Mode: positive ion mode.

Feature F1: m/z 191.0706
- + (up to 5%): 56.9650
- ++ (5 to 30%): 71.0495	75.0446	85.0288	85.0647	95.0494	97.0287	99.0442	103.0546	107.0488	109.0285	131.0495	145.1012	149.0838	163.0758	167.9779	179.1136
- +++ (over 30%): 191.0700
Ion formula probably C11H11O3+. RT = 3.8 min

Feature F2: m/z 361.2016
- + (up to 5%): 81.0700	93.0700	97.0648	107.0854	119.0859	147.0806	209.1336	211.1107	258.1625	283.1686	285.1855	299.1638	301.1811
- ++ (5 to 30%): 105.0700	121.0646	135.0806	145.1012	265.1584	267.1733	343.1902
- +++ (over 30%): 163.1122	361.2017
Fragment formulas: 163.1122 C11H15O+, 121.0646 C8H9O+. Formula C21H28O5, ion [M+H]+. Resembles Cortisone (CC12CCC(=O)C=C1CCC1C2C(=O)CC2(C)C1CCC2(O)C(=O)CO) but not peak for peak; possibly an isomer. (Lipids and lipid-like molecules / Steroids and steroid derivatives). RT = 3.9 min

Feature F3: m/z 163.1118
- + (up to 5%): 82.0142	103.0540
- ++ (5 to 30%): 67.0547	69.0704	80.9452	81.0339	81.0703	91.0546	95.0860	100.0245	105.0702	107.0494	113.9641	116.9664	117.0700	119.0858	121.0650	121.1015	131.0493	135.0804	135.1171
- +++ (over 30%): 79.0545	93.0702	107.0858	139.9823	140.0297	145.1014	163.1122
Ion formula C11H15O+; adduct and structure open. Co-elutes with F2, which gives this ion as a fragment: possibly formed in the source. RT = 3.9 min

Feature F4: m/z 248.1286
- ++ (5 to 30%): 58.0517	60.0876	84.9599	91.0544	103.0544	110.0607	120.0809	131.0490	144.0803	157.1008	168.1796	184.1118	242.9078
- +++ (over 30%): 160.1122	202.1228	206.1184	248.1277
C14H18NO3+; most likely C14H17NO3 as [M+H]+. No structure assigned. Class: Carboxylic acids and derivatives. RT = 4.0 min.
Structure candidates for C14H17NO3 [M+H]+, most likely first: 0.44 2-(4-oxopent-2-en-2-ylamino)-3-phenylpropanoic acid, CC(=O)C=C(C)NC(Cc1ccccc1)C(=O)O | 0.56 not listed

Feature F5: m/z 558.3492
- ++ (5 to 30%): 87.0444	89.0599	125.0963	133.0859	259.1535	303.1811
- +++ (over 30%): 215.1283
Fragments: 215.1283 C11H19O4+, 89.0599 C4H9O2+. C25H52NO12+; most likely C25H48O12 as [M+NH4]+. No structure assigned. RT = 4.0 min.
Structure candidates for C25H48O12 [M+NH4]+, most likely first: 0.13 O=C(O)CCCCCCCC(=O)OCCOCCOCCOCCOCCOCCOCCOCCO (in silico) | 0.09 O=C(CCCCCCCC(=O)OCCOCCOCCOCCO)OCCOCCOCCOCCO (in silico) | 0.78 not listed

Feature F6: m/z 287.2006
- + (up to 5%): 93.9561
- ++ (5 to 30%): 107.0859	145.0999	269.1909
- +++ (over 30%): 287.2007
Ion formula C19H27O2+; adduct and structure open. Class: Steroids and steroid derivatives. RT = 4.1 min.
Structure candidates for C19H26O2 [M+H]+, most likely first: 0.19 1 androstenedione, CC12CCC3C(CCC4CC(=O)C=CC43C)C1CCC2=O | 0.10 CC12CCC=CC1=CC(=O)C1C2CCC2(C)C(O)CCC12 | 0.10 CC12CC(=O)C3C(CCC4CC=CCC43C)C1CCC2=O | 0.61 not listed

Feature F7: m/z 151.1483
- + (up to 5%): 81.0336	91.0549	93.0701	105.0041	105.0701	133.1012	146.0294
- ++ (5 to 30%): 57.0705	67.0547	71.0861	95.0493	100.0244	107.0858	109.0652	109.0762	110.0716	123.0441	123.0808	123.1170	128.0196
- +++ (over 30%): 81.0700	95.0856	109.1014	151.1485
Peaks explained: 109.1014 C8H13+, 95.0856 C7H11+, 81.0700 C6H9+. Ion formula C11H19+; adduct and structure open. RT = 4.1 min

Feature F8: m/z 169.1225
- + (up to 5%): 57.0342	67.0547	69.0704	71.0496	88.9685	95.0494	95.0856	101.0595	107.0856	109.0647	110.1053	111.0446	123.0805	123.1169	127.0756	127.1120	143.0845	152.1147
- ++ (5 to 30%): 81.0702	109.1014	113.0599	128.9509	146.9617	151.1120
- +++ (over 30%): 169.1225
Main product ions: 151.1120 C10H15O+, 109.1014 C8H13+. C10H17O2+; most likely C10H16O2 as [M+H]+. No structure assigned. RT = 4.1 min

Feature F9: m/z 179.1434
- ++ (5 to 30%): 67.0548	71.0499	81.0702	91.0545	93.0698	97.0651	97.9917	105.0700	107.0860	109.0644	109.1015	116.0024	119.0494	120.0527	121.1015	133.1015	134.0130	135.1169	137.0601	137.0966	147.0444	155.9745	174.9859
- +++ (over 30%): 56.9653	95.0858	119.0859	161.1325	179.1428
Fragment formulas: 161.1325 C12H17+, 119.0859 C9H11+, 95.0858 C7H11+, 81.0702 C6H9+. Ion formula C12H19O+; adduct and structure open. RT = 4.1 min

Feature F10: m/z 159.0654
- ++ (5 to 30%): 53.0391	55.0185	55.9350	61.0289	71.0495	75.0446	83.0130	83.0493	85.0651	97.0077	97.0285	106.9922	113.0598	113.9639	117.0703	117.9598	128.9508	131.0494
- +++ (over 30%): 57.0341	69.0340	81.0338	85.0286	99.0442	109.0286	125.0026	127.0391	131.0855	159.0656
Ion formula C7H11O4+; adduct and structure open. RT = 4.2 min

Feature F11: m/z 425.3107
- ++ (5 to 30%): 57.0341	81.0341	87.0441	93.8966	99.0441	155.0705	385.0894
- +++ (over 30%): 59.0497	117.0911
Assigned ions: 155.0705 C8H11O3+, 117.0911 C6H13O2+, 59.0497 C3H7O+. C21H44O8, seen as [M+H]+; assigned to PPG (7), CC(O)COC(C)COC(C)COC(C)COC(C)COC(C)COC(C)CO. Class: Organooxygen compounds. RT = 4.3 min.
Structure candidates for C21H44O8 [M+H]+, most likely first: 0.94 PPG (7), CC(O)COC(C)COC(C)COC(C)COC(C)COC(C)COC(C)CO | 0.06 not listed

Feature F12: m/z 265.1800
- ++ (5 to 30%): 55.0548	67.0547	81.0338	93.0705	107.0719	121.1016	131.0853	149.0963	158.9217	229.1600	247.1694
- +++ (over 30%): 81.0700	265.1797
Ion formula C16H25O3+; adduct and structure open. RT = 4.3 min

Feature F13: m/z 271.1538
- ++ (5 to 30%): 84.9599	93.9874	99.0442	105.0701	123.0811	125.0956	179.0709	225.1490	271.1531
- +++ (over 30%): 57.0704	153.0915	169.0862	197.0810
Fragment formulas: 197.0810 C10H13O4+, 169.0862 C9H13O3+. C14H23O5+; most likely C14H22O5 as [M+H]+. No structure assigned. RT = 4.4 min

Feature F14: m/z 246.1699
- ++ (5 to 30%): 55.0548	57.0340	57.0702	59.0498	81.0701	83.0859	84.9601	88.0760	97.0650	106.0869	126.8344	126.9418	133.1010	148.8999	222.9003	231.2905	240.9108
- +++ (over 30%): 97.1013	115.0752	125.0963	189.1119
Assigned ions: 189.1119 C9H17O4+, 125.0963 C8H13O+, 115.0752 C6H11O2+, 97.1013 C7H13+, 97.0650 C6H9O+, 81.0701 C6H9+. Ion formula C12H24NO4+; adduct and structure open. RT = 4.6 min

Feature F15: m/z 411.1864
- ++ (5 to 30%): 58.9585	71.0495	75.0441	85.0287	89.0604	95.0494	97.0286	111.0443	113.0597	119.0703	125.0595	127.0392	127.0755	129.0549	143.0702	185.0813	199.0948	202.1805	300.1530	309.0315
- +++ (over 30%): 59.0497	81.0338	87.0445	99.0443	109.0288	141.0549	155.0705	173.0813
Main product ions: 155.0705 C8H11O3+, 99.0443 C5H7O2+. Ion formula probably C17H31O11+. RT = 4.8 min

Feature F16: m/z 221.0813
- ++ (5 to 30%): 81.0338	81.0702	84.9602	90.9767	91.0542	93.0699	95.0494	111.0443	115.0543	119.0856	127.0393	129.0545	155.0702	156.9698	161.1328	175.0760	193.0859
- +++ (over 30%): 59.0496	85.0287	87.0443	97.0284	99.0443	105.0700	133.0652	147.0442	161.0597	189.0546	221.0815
Ion formula C12H13O4+; adduct and structure open. RT = 4.9 min

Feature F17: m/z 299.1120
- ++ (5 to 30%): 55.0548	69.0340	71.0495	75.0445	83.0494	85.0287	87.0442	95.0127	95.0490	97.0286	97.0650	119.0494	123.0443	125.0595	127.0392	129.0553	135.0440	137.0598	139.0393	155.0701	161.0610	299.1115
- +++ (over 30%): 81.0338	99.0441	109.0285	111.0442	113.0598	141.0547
Ion formula probably C14H19O7+. RT = 5.0 min

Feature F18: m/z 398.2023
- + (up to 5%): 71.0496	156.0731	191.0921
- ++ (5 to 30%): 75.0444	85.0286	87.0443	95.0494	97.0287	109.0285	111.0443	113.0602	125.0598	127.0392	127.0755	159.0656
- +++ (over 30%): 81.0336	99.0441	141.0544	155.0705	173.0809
C16H32NO10+; most likely C16H28O10 as [M+NH4]+. No structure assigned. RT = 5.1 min

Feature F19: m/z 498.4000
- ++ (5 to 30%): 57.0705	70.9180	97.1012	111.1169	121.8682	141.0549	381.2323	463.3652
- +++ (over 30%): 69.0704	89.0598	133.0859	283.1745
C25H56NO8+; most likely C25H52O8 as [M+NH4]+. No structure assigned. RT = 5.3 min.
Structure candidates for C25H52O8 [M+NH4]+, most likely first: 0.08 CCCCCCCCCCCC(O)COCCOCCOCCOCCOCCOCCO (in silico) | 0.05 CCCCCCCCCCC(O)CCOCCOCCOCCOCCOCCOCCO (in silico) | 0.87 not listed

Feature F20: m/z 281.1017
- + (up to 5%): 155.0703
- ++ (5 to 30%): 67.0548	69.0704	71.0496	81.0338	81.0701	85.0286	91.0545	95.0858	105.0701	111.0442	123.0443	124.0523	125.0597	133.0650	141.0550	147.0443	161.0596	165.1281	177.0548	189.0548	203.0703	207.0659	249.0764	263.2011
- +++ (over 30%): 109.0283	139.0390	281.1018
Main product ions: 141.0550 C7H9O3+, 139.0390 C7H7O3+, 111.0442 C6H7O2+, 109.0283 C6H5O2+, 81.0701 C6H9+, 81.0338 C5H5O+. Ion formula probably C14H17O6+. RT = 5.3 min

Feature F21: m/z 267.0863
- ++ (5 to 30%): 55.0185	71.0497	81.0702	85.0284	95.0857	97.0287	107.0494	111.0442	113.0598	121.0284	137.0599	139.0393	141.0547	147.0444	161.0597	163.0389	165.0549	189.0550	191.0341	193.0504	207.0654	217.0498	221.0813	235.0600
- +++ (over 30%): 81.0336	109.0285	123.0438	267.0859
Ion formula probably C13H15O6+. RT = 5.3 min

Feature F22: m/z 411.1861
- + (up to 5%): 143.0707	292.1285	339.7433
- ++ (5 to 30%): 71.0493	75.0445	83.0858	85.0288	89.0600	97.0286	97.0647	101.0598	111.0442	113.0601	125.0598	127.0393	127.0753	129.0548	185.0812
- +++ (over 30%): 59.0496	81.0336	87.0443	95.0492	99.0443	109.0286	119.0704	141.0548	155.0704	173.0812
Fragments: 155.0704 C8H11O3+, 99.0443 C5H7O2+. Ion formula probably C17H31O11+. RT = 5.3 min

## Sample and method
Species: Homo sapiens
Instrument: Q Exactive
Material: saliva
Time: waking
Extract: 80% methanol
Data set: SEED - Saliva Dataset
Tags: saliva, human, SEED
Accession: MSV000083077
